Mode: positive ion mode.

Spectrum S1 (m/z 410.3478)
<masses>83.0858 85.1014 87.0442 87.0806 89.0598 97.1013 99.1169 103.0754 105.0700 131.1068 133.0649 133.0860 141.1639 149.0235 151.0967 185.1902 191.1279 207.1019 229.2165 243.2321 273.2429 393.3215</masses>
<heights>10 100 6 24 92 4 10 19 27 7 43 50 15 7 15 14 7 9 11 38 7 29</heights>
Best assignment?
Ion C21H48NO6+, likely [M+NH4]+ of C21H44O6; structure open. Class: Organooxygen compounds. tR 10.7 min.
Ranked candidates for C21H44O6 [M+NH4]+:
- 2-[2-[2-[2-(2-undecoxyethoxy)ethoxy]ethoxy]ethoxy]ethanol, CCCCCCCCCCCOCCOCCOCCOCCOCCO (0.17)
- other (0.83)
Fragment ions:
- 83.0858: C6H11+
- 85.1014: C6H13+
- 87.0442: C4H7O2+
- 87.0806: C5H11O+
- 99.1169: C7H15+
- 103.0754: C5H11O2+
- 105.0700: C8H9+
- 131.1068: C7H15O2+
- 133.0649: C9H9O+
- 141.1639: C10H21+
- 151.0967: C6H15O4+
- 185.1902: C12H25O+
- 191.1279: C9H19O4+
- 393.3215: C21H45O6+ loss of NH3

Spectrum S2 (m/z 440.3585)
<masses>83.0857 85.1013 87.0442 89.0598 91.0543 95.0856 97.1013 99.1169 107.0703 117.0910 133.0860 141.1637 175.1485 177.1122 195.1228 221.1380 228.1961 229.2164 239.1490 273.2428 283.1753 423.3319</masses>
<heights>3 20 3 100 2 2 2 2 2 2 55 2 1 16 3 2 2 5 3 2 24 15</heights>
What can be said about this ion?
Ion C22H50NO7+, likely [M+NH4]+ of C22H46O7; structure open. Class: Organooxygen compounds. tR 10.4 min.
Ranked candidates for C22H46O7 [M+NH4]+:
- CCCCCCCCCCOCCOCCOCCOCCOCCOCCO (0.45)
- CC(C)CCCCCCCOCCOCCOCCOCCOCCOCCO (0.06)
- other (0.49)
Fragment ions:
- 85.1013: C6H13+
- 89.0598: C4H9O2+
- 133.0860: C6H13O3+
- 177.1122: C8H17O4+
- 229.2164: C14H29O2+
- 283.1753: C12H27O7+
- 423.3319: C22H47O7+ loss of NH3

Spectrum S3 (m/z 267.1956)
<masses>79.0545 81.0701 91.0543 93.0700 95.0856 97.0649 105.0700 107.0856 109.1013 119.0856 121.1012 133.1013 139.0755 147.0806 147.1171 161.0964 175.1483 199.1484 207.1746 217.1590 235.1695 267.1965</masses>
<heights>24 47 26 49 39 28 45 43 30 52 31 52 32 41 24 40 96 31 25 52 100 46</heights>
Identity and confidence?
The ion is C16H27O3+. tR 10.6 min.
Fragment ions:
- 79.0545: C6H7+
- 81.0701: C6H9+
- 91.0543: C7H7+
- 93.0700: C7H9+
- 95.0856: C7H11+
- 97.0649: C6H9O+
- 105.0700: C8H9+
- 107.0856: C8H11+
- 109.1013: C8H13+
- 119.0856: C9H11+
- 121.1012: C9H13+
- 133.1013: C10H13+
- 139.0755: C8H11O2+
- 147.1171: C11H15+
- 175.1483: C13H19+ loss of C3H8O3
- 199.1484: C15H19+ loss of CH8O3
- 207.1746: C14H23O+ loss of C2H4O2
- 217.1590: C15H21O+ loss of CH6O2
- 235.1695: C15H23O2+ loss of CH4O
- 267.1965: C16H27O3+ precursor

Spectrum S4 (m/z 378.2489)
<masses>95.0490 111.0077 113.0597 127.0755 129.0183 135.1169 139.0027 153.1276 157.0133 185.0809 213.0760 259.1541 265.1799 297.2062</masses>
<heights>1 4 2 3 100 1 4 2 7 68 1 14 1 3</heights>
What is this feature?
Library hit: Tributyl citrate; C18H32O7; [M+NH4]+; C(C)CCOC(=O)C(O)(CC(=O)OCCCC)CC(=O)OCCCC. Compound class: Organic acids and derivatives / Carboxylic acids and derivatives. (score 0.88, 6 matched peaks). tR 10.6 min.
Fragment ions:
- 111.0077: C5H3O3+
- 129.0183: C5H5O4+
- 157.0133: C6H5O5+
- 185.0809: C9H13O4+
- 259.1541: C13H23O5+

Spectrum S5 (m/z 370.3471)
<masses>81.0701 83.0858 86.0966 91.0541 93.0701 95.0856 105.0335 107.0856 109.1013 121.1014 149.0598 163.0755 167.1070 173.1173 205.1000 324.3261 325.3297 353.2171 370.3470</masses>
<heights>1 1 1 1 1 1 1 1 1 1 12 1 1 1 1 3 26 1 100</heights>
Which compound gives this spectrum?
No annotation. tR 10.4 min.

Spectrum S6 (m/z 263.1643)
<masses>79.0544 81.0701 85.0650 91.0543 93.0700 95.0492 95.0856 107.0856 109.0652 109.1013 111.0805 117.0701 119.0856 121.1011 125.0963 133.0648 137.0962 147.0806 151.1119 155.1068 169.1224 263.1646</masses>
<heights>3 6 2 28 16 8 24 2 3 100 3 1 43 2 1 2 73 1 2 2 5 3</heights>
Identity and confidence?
The ion is C16H23O3+. tR 10.5 min.
Fragment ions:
- 81.0701: C6H9+
- 91.0543: C7H7+
- 93.0700: C7H9+
- 95.0492: C6H7O+
- 95.0856: C7H11+
- 109.1013: C8H13+
- 119.0856: C9H11+
- 137.0962: C9H13O+
- 169.1224: C10H17O2+ loss of C6H6O
- 263.1646: C16H23O3+ precursor

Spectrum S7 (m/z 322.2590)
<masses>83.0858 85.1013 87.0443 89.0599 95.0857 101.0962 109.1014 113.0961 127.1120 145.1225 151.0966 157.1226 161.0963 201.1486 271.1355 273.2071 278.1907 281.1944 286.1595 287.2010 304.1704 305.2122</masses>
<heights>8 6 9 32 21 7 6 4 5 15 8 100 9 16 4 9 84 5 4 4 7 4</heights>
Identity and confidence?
Ion C16H36NO5+, likely [M+NH4]+ of C16H32O5; structure open. tR 10.5 min.
Fragment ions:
- 83.0858: C6H11+
- 85.1013: C6H13+
- 87.0443: C4H7O2+
- 89.0599: C4H9O2+
- 95.0857: C7H11+
- 101.0962: C6H13O+
- 109.1014: C8H13+
- 113.0961: C7H13O+
- 127.1120: C8H15O+
- 145.1225: C8H17O2+
- 151.0966: C6H15O4+
- 157.1226: C9H17O2+
- 161.0963: C11H13O+
- 273.2071: C15H29O4+ loss of CH7NO

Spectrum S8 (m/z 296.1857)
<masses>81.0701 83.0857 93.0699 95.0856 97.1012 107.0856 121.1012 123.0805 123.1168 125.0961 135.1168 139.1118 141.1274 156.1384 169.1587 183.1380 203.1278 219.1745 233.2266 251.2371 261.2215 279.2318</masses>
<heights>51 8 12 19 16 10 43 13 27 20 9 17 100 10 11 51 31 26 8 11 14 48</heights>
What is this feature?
The ion is C16H26NO4+. tR 10.3 min.
Ranked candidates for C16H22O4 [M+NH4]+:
- 10-oxo-10-phenoxydecanoic acid, O=C(O)CCCCCCCCC(=O)Oc1ccccc1 (0.27)
- bis(prop-1-ynyl) decanedioate, CC#COC(=O)CCCCCCCCC(=O)OC#CC (0.06)
- other (0.67)
Fragment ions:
- 81.0701: C6H9+
- 83.0857: C6H11+
- 93.0699: C7H9+
- 95.0856: C7H11+
- 97.1012: C7H13+
- 107.0856: C8H11+
- 121.1012: C9H13+
- 123.0805: C8H11O+
- 123.1168: C9H15+
- 125.0961: C8H13O+
- 135.1168: C10H15+
- 139.1118: C9H15O+
- 141.1274: C9H17O+
- 156.1384: C9H18NO+
- 169.1587: C11H21O+
- 183.1380: C11H19O2+
- 203.1278: C10H19O4+ loss of C6H7N
- 219.1745: C15H23O+ loss of CH3NO3

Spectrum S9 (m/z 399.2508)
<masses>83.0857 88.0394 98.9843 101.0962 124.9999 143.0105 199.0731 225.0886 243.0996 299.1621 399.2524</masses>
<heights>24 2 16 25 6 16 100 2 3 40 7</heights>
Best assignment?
Tri(butoxyethyl)phosphate, C18H39O7P, [M+H]+, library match (level 2). SMILES CCCCOCCOP(=O)(OCCOCCCC)OCCOCCCC. Belongs to Organic acids and derivatives / Organic phosphoric acids and derivatives. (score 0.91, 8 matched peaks). tR 10.5 min.
Fragment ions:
- 83.0857: C6H11+
- 98.9843: H4O4P+
- 101.0962: C6H13O+
- 124.9999: C2H6O4P+
- 143.0105: C2H8O5P+
- 199.0731: C6H16O5P+
- 225.0886: C8H18O5P+
- 243.0996: C8H20O6P+
- 299.1621: C12H28O6P+
- 399.2524: C18H40O7P+ precursor

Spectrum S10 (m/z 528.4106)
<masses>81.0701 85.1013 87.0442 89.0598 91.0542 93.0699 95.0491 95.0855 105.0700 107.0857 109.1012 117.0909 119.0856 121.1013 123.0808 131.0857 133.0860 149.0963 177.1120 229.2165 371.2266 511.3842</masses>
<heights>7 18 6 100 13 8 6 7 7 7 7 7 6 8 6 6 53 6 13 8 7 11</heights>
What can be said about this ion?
Ion C26H58NO9+, likely [M+NH4]+ of C26H54O9; structure open. Class: Organooxygen compounds. tR 10.4 min.
Ranked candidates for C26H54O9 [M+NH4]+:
- CCCCCCCCCCOCCOCCOCCOCCOCCOCCOCCOCCO (0.46)
- CC(C)CCCCCCCOCCOCCOCCOCCOCCOCCOCCOCCO (0.05)
- other (0.49)
Fragment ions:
- 81.0701: C6H9+
- 85.1013: C6H13+
- 87.0442: C4H7O2+
- 89.0598: C4H9O2+
- 91.0542: C7H7+
- 93.0699: C7H9+
- 95.0491: C6H7O+
- 95.0855: C7H11+
- 105.0700: C8H9+
- 107.0857: C8H11+
- 109.1012: C8H13+
- 117.0909: C6H13O2+
- 119.0856: C9H11+
- 121.1013: C9H13+
- 123.0808: C8H11O+
- 131.0857: C10H11+
- 133.0860: C6H13O3+
- 149.0963: C10H13O+
- 177.1120: C8H17O4+
- 229.2165: C14H29O2+
- 511.3842: C26H55O9+ loss of NH3

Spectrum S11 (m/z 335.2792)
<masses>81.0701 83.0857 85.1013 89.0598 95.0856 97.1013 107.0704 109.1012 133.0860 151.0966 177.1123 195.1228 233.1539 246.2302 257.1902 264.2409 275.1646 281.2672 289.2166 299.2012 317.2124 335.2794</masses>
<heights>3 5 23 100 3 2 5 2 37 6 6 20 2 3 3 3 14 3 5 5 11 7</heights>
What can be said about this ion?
The ion is C18H39O5+. Class: Organooxygen compounds. tR 10.4 min.
Fragment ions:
- 83.0857: C6H11+
- 85.1013: C6H13+
- 107.0704: C4H11O3+
- 151.0966: C6H15O4+
- 195.1228: C8H19O5+
- 335.2794: C18H39O5+ precursor

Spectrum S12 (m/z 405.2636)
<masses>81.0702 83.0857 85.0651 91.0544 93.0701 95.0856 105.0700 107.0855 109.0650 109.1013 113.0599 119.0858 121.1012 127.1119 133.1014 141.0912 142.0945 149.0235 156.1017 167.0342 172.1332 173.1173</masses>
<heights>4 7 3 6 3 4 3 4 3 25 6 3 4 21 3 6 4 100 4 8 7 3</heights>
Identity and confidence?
Ion C24H37O5+, likely [M+H]+ of C24H36O5; structure open. Class: Benzene and substituted derivatives. tR 10.5 min.
Ranked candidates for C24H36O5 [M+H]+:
- 2-O-octanoyl 1-O-octyl benzene-1,2-dicarboxylate, CCCCCCCCOC(=O)c1ccccc1C(=O)OC(=O)CCCCCCC (0.07)
- CCCCC(CC)COC(=O)c1ccccc1C(=O)OCC(CC)CCC(C)=O (in silico) (0.05)
- CCCCCCCCOC(=O)c1ccccc1C(=O)OCCCCCCCC=O (in silico) (0.03)
- other (0.85)
Fragment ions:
- 81.0702: C6H9+
- 83.0857: C6H11+
- 91.0544: C7H7+
- 95.0856: C7H11+
- 109.1013: C8H13+
- 113.0599: C6H9O2+
- 127.1119: C8H15O+
- 141.0912: C8H13O2+
- 149.0235: C8H5O3+
- 167.0342: C8H7O4+

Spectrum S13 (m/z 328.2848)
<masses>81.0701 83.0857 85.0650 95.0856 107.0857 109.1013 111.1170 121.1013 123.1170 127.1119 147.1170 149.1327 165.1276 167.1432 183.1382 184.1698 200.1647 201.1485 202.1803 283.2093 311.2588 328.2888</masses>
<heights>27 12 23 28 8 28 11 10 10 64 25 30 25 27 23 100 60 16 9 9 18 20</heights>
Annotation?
The ion is C19H38NO3+. tR 10.6 min.
Fragment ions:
- 81.0701: C6H9+
- 83.0857: C6H11+
- 85.0650: C5H9O+
- 95.0856: C7H11+
- 107.0857: C8H11+
- 109.1013: C8H13+
- 111.1170: C8H15+
- 121.1013: C9H13+
- 123.1170: C9H15+
- 127.1119: C8H15O+
- 147.1170: C11H15+
- 149.1327: C11H17+
- 165.1276: C11H17O+
- 167.1432: C11H19O+
- 183.1382: C11H19O2+
- 184.1698: C11H22NO+
- 200.1647: C11H22NO2+
- 201.1485: C11H21O3+
- 202.1803: C11H24NO2+
- 311.2588: C19H35O3+ loss of NH3
- 328.2888: C19H38NO3+ precursor

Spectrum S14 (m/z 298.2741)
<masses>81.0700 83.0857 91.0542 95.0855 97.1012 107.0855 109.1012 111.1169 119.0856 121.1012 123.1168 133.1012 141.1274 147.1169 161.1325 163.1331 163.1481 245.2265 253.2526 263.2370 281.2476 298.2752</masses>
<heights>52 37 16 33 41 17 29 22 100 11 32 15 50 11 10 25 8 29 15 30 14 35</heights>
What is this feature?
The ion is C18H36NO2+. Class: Fatty Acyls. tR 10.5 min.
Fragment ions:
- 81.0700: C6H9+
- 83.0857: C6H11+
- 91.0542: C7H7+
- 95.0855: C7H11+
- 97.1012: C7H13+
- 107.0855: C8H11+
- 109.1012: C8H13+
- 111.1169: C8H15+
- 119.0856: C9H11+
- 121.1012: C9H13+
- 123.1168: C9H15+
- 133.1012: C10H13+
- 141.1274: C9H17O+
- 147.1169: C11H15+
- 161.1325: C12H17+
- 163.1481: C12H19+
- 245.2265: C18H29+ loss of 2 H2O + NH3
- 253.2526: C17H33O+ loss of CH3NO
- 263.2370: C18H31O+ loss of H2O + NH3
- 281.2476: C18H33O2+ loss of NH3
- 298.2752: C18H36NO2+ precursor

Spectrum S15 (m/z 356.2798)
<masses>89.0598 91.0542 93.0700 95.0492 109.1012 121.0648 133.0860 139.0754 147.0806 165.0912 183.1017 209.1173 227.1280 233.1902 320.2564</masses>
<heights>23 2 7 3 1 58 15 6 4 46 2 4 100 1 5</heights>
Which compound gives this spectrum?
The ion is C20H38NO4+. Class: Benzene and substituted derivatives. tR 10.5 min.
Fragment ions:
- 93.0700: C7H9+
- 121.0648: C8H9O+
- 139.0754: C8H11O2+
- 165.0912: C10H13O2+
- 227.1280: C12H19O4+

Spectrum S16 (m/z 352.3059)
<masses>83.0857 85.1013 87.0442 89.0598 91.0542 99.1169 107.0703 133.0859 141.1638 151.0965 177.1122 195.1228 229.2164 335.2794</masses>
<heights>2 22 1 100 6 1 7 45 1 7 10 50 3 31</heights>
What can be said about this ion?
Ion C18H42NO5+, likely [M+NH4]+ of C18H38O5; structure open. Class: Organooxygen compounds. tR 10.4 min.
Ranked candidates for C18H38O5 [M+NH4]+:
- 2-[2-[2-(2-decoxyethoxy)ethoxy]ethoxy]ethanol, CCCCCCCCCCOCCOCCOCCOCCO (0.37)
- 2-[2-[2-[2-(8-methylnonoxy)ethoxy]ethoxy]ethoxy]ethanol, CC(C)CCCCCCCOCCOCCOCCOCCO (0.05)
- other (0.58)
Fragment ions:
- 85.1013: C6H13+
- 91.0542: C7H7+
- 107.0703: C4H11O3+
- 151.0965: C6H15O4+
- 195.1228: C8H19O5+
- 335.2794: C18H39O5+ loss of NH3

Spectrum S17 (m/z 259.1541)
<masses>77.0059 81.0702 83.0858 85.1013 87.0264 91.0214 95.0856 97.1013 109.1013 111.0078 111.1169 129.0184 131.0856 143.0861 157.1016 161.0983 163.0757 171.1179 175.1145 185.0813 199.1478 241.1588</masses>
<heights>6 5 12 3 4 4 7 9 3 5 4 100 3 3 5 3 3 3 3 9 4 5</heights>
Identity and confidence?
Ion C13H23O5+, likely [M+H]+ of C13H22O5; structure open. tR 10.6 min.
Ranked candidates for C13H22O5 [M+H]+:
- dibutyl 2-acetylpropanedioate, CCCCOC(=O)C(C(C)=O)C(=O)OCCCC (0.10)
- dibutyl 3-oxopentanedioate, CCCCOC(=O)CC(=O)CC(=O)OCCCC (0.04)
- other (0.86)
Fragment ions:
- 81.0702: C6H9+
- 83.0858: C6H11+
- 95.0856: C7H11+
- 97.1013: C7H13+
- 111.0078: C5H3O3+
- 111.1169: C8H15+
- 129.0184: C5H5O4+
- 157.1016: C12H13+
- 185.0813: C9H13O4+ loss of C4H10O

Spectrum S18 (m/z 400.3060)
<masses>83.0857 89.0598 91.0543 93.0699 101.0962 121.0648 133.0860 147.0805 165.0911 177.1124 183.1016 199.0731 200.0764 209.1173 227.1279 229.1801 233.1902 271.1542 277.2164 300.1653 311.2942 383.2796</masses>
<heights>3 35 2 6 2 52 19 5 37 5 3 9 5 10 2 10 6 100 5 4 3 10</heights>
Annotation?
The ion is C22H42NO5+. tR 10.5 min.
Fragment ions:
- 93.0699: C7H9+
- 121.0648: C8H9O+
- 147.0805: C10H11O+
- 165.0911: C10H13O2+
- 209.1173: C12H17O3+
- 229.1801: C13H25O3+
- 271.1542: C14H23O5+
- 383.2796: C22H39O5+ loss of NH3

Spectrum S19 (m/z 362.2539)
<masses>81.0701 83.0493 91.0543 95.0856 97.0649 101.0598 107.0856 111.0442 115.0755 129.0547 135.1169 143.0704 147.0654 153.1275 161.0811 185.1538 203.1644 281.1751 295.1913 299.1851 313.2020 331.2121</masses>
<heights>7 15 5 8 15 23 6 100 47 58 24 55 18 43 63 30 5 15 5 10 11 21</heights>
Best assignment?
The ion is C18H36NO6+. Class: Fatty Acyls. tR 10.5 min.
Fragment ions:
- 81.0701: C6H9+
- 83.0493: C5H7O+
- 91.0543: C7H7+
- 95.0856: C7H11+
- 97.0649: C6H9O+
- 101.0598: C5H9O2+
- 107.0856: C8H11+
- 111.0442: C6H7O2+
- 115.0755: C6H11O2+
- 129.0547: C6H9O3+
- 135.1169: C10H15+
- 143.0704: C7H11O3+
- 147.0654: C6H11O4+
- 153.1275: C10H17O+
- 161.0811: C7H13O4+
- 185.1538: C11H21O2+
- 203.1644: C11H23O3+
- 281.1751: C16H25O4+ loss of C2H11NO2
- 295.1913: C17H27O4+ loss of CH9NO2
- 299.1851: C16H27O5+ loss of C2H9NO
- 313.2020: C17H29O5+ loss of CH7NO
- 331.2121: C17H31O6+ loss of CH5N

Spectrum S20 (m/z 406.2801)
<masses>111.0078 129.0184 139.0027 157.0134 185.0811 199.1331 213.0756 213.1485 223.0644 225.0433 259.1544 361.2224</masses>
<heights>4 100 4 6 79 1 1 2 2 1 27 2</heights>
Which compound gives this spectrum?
Ion C20H40NO7+, likely [M+NH4]+ of C20H36O7; structure open. Class: Carboxylic acids and derivatives. tR 10.6 min.
Ranked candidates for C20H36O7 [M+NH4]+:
- CCCCCCOC(=O)C(O)(CC(=O)OCCCC)CC(=O)OCCCC (0.28)
- CCCCCCOC(=O)CC(O)(CC(=O)OCCCC)C(=O)OCCCC (in silico) (0.15)
- tributyl 2-ethoxypropane-1,2,3-tricarboxylate, CCCCOC(=O)CC(CC(=O)OCCCC)(OCC)C(=O)OCCCC (0.04)
- other (0.53)
Fragment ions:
- 129.0184: C5H5O4+
- 157.0134: C6H5O5+
- 185.0811: C9H13O4+
- 259.1544: C13H23O5+

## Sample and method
Source given for the study: environmental samples
MS platform: Q Exactive
Study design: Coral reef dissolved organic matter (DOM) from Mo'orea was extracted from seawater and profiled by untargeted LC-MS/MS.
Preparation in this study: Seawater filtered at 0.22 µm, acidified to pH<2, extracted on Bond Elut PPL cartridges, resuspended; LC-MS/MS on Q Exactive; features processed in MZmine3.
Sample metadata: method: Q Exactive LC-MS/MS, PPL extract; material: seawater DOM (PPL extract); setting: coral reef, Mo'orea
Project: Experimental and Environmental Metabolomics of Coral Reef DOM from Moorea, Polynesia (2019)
